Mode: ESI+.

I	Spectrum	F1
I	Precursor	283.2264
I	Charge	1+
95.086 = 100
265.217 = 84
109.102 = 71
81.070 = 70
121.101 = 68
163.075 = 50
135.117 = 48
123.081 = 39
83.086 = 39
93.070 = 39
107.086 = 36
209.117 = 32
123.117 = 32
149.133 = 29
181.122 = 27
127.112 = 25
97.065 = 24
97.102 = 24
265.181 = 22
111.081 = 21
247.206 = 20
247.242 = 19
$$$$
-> The ion is C17H31O3+. RT = 10.2 min.
Annotated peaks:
81.070 C6H9+
83.086 C6H11+
93.070 C7H9+
95.086 C7H11+
97.065 C6H9O+
97.102 C7H13+
107.086 C8H11+
109.102 C8H13+
111.081 C7H11O+
123.117 C9H15+
127.112 C8H15O+
135.117 C10H15+
149.133 C11H17+
181.122 C11H17O2+
247.206 C17H27O+ loss of 2 H2O
265.217 C17H29O2+ loss of H2O

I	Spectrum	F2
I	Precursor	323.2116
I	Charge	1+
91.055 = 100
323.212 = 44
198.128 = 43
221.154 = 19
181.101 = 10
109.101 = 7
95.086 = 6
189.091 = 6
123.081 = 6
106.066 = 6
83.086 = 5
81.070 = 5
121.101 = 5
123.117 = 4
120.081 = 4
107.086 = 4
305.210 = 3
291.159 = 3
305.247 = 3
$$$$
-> Ion C21H27N2O+, likely [M+H]+ of C21H26N2O; structure open. RT = 10.2 min.
Chance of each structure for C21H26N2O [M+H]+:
3-Cyclohexyl-1,1-dibenzylurea, O=C(NC1CCCCC1)N(Cc1ccccc1)Cc1ccccc1 0.32
something else 0.68
Annotated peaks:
81.070 C6H9+
83.086 C6H11+
91.055 C7H7+
95.086 C7H11+
106.066 C7H8N+
109.101 C8H13+
181.101 C14H13+
198.128 C14H16N+
323.212 precursor

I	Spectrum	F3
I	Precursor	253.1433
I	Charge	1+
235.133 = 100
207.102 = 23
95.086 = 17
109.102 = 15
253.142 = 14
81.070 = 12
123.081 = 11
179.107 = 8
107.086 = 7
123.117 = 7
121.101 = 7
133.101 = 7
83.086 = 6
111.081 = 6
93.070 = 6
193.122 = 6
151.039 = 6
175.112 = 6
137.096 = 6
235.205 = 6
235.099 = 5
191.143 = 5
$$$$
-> The ion is C14H21O4+. RT = 10.3 min.
Annotated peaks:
81.070 C6H9+
83.086 C6H11+
93.070 C7H9+
95.086 C7H11+
107.086 C8H11+
109.102 C8H13+
111.081 C7H11O+
123.117 C9H15+
151.039 C8H7O3+
175.112 C12H15O+ loss of C2H6O3
179.107 C11H15O2+ loss of C3H6O2
191.143 C13H19O+ loss of CH2O3
193.122 C12H17O2+ loss of C2H4O2
207.102 C12H15O3+ loss of C2H6O
235.133 C14H19O3+ loss of H2O
253.142 precursor

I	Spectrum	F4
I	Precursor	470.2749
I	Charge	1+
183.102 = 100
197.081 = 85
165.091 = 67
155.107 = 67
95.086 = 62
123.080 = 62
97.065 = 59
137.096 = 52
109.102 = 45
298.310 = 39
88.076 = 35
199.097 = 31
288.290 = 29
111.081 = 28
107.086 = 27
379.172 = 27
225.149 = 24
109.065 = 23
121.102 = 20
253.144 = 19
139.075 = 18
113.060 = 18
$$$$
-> The ion is C24H40NO8+. RT = 10.3 min.
Annotated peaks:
95.086 C7H11+
97.065 C6H9O+
107.086 C8H11+
109.065 C7H9O+
109.102 C8H13+
111.081 C7H11O+
113.060 C6H9O2+
139.075 C8H11O2+
155.107 C9H15O2+
165.091 C10H13O2+
183.102 C10H15O3+
197.081 C10H13O4+
199.097 C10H15O4+
225.149 C13H21O3+
253.144 C14H21O4+

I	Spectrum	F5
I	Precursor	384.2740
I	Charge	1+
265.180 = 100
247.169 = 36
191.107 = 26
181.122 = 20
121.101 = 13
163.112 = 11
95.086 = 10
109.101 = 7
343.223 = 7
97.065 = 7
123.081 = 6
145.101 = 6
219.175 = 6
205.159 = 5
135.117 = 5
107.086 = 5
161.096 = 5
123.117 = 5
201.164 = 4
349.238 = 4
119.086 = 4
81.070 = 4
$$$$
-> Ion C21H38NO5+, likely [M+NH4]+ of C21H34O5; structure open. RT = 10.3 min.
Annotated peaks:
95.086 C7H11+
97.065 C6H9O+
107.086 C8H11+
109.101 C8H13+
119.086 C9H11+
123.117 C9H15+
135.117 C10H15+
145.101 C11H13+
161.096 C11H13O+
163.112 C11H15O+
181.122 C11H17O2+
191.107 C12H15O2+
201.164 C15H21+
205.159 C14H21O+
219.175 C15H23O+
265.180 C16H25O3+
349.238 C21H33O4+ loss of H2O + NH3

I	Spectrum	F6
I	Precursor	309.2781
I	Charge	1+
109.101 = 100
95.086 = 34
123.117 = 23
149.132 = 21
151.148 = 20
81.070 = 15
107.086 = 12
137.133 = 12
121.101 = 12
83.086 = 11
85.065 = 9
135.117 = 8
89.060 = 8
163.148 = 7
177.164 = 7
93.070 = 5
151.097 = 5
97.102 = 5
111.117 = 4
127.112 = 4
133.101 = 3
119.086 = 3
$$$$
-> Ion C20H37O2+, likely [M+H]+ of C20H36O2; structure open. RT = 10.4 min.
Annotated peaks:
81.070 C6H9+
83.086 C6H11+
85.065 C5H9O+
93.070 C7H9+
95.086 C7H11+
97.102 C7H13+
107.086 C8H11+
109.101 C8H13+
123.117 C9H15+
135.117 C10H15+
137.133 C10H17+
149.132 C11H17+
151.148 C11H19+
163.148 C12H19+
177.164 C13H21+

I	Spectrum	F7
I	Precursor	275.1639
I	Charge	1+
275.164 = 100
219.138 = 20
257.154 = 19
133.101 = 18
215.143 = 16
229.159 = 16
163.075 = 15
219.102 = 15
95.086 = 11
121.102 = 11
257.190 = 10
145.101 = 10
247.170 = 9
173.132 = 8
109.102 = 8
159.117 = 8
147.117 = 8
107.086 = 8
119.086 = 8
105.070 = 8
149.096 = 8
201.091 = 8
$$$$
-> The ion is C17H23O3+. RT = 10.4 min.
Annotated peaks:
95.086 C7H11+
105.070 C8H9+
107.086 C8H11+
109.102 C8H13+
119.086 C9H11+
147.117 C11H15+
149.096 C10H13O+
159.117 C12H15+
163.075 C10H11O2+
173.132 C13H17+
201.091 C13H13O2+ loss of C4H10O
215.143 C15H19O+ loss of C2H4O2
219.102 C13H15O3+ loss of C4H8
219.138 C14H19O2+ loss of C3H4O
229.159 C16H21O+ loss of CH2O2
247.170 C16H23O2+ loss of CO
257.154 C17H21O2+ loss of H2O
275.164 precursor

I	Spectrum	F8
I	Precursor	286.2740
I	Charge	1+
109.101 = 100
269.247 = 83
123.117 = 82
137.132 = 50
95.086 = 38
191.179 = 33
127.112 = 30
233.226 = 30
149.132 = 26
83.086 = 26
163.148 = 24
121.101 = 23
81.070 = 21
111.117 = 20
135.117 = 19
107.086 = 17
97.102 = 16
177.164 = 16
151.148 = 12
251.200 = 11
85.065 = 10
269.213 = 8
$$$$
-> Ion C17H36NO2+, likely [M+NH4]+ of C17H32O2; structure open. RT = 10.5 min.
Annotated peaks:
81.070 C6H9+
83.086 C6H11+
85.065 C5H9O+
95.086 C7H11+
97.102 C7H13+
107.086 C8H11+
109.101 C8H13+
111.117 C8H15+
123.117 C9H15+
127.112 C8H15O+
135.117 C10H15+
137.132 C10H17+
149.132 C11H17+
151.148 C11H19+
191.179 C14H23+ loss of C3H13NO2
233.226 C17H29+ loss of 2 H2O + NH3
269.247 C17H33O2+ loss of NH3

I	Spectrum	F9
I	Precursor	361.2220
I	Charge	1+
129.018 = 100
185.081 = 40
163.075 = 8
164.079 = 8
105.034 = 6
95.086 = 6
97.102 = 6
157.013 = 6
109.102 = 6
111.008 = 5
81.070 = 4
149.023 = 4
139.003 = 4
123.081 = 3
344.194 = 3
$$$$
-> [M+H]+ of C18H32O7: Tributyl citrate, CCCCOC(=O)CC(O)(CC(=O)OCCCC)C(=O)OCCCC, or an isomer much like it. Class: Carboxylic acids and derivatives. RT = 10.5 min.
Chance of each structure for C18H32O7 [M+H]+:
Tributyl citrate, CCCCOC(=O)CC(O)(CC(=O)OCCCC)C(=O)OCCCC 0.38
dibutyl 2-(1-butylperoxyethenyl)-2-hydroxybutanedioate, C=C(OOCCCC)C(O)(CC(=O)OCCCC)C(=O)OCCCC 0.10
tris(2-methylpropyl) 2-hydroxypropane-1,2,3-tricarboxylate, CC(C)COC(=O)CC(O)(CC(=O)OCC(C)C)C(=O)OCC(C)C 0.07
something else 0.45
Annotated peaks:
81.070 C6H9+
95.086 C7H11+
97.102 C7H13+
105.034 C7H5O+
109.102 C8H13+
111.008 C5H3O3+
129.018 C5H5O4+
149.023 C8H5O3+
157.013 C6H5O5+
163.075 C10H11O2+
185.081 C9H13O4+

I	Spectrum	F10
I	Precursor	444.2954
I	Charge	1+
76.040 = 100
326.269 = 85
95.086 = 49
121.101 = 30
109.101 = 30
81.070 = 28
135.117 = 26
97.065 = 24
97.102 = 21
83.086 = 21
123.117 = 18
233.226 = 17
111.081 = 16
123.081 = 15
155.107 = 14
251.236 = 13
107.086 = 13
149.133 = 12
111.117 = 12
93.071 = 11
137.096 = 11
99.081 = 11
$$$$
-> Ion C23H42NO7+, likely [M+H]+ of C23H41NO7; structure open. Class: Carboxylic acids and derivatives. RT = 10.5 min.
Annotated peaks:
76.040 C2H6NO2+
81.070 C6H9+
83.086 C6H11+
93.071 C7H9+
95.086 C7H11+
97.065 C6H9O+
97.102 C7H13+
99.081 C6H11O+
107.086 C8H11+
109.101 C8H13+
111.081 C7H11O+
111.117 C8H15+
123.117 C9H15+
135.117 C10H15+
149.133 C11H17+
155.107 C9H15O2+
233.226 C17H29+
326.269 C19H36NO3+

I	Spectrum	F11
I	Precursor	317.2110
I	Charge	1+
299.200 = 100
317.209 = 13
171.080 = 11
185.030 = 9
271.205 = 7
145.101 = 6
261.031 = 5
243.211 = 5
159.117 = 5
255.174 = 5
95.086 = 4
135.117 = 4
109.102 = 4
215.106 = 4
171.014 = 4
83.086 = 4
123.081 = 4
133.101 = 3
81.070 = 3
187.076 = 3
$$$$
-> The ion is C20H29O3+. RT = 10.5 min.
Annotated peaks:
95.086 C7H11+
135.117 C10H15+
145.101 C11H13+
159.117 C12H15+
171.080 C12H11O+
243.211 C18H27+ loss of C2H2O3
271.205 C19H27O+ loss of CH2O2
299.200 C20H27O2+ loss of H2O
317.209 precursor

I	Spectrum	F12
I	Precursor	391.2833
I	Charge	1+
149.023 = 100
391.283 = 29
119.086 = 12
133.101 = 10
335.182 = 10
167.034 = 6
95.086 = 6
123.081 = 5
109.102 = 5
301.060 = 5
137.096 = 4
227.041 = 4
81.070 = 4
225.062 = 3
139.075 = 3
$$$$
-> The ion is C24H39O4+. Class: Benzene and substituted derivatives. RT = 10.5 min.
Annotated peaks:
95.086 C7H11+
109.102 C8H13+
119.086 C9H11+
149.023 C8H5O3+
167.034 C8H7O4+
391.283 precursor

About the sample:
MS platform: Q Exactive
Study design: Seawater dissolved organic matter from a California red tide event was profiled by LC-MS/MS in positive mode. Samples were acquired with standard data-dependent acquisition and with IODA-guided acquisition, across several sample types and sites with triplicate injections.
Method: IODA acquisition, positive mode
Run type: blank
Dataset: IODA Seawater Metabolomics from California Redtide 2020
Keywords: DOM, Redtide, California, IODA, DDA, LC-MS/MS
